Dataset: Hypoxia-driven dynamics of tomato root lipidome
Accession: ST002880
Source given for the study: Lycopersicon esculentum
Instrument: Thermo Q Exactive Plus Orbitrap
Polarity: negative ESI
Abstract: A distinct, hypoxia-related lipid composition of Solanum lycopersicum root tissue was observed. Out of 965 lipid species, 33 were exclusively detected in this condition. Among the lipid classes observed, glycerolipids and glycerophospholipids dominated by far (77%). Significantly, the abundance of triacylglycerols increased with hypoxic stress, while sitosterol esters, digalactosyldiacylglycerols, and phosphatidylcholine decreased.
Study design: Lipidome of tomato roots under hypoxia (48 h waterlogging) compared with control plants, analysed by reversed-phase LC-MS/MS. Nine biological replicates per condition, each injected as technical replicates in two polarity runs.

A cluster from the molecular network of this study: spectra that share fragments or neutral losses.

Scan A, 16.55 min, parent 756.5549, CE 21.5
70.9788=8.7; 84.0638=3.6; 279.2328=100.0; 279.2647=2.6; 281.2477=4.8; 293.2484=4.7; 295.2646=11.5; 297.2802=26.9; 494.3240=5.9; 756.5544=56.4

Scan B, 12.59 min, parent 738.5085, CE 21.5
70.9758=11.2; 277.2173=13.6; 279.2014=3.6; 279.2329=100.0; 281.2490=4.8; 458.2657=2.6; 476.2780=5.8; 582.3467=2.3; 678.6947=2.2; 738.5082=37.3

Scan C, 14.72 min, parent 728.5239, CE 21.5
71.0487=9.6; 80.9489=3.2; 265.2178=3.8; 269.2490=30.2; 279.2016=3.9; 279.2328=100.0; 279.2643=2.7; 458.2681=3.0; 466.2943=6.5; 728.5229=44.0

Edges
A = B +CH6 (18.0464)
A = C +C2H4 (28.0311)

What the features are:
A: Fragments: 494.3240 C24H49NO7P-, 297.2802 C19H37O2-, 295.2646 C19H35O2-, 293.2484 C19H33O2-, 281.2477 C18H33O2-, 279.2328 C18H31O2-. Likely formula C42H80NO8P ([M-H]-, ion C42H79NO8P-).
B: Fragment formulas: 476.2780 C23H43NO7P-, 281.2490 C18H33O2-, 279.2329 C18H31O2-, 277.2173 C18H29O2-. Likely formula C41H74NO8P ([M-H]-, ion C41H73NO8P-).
C: Likely formula C40H76NO8P ([M-H]-, ion C40H75NO8P-). Likely class: Glycerophospholipids.
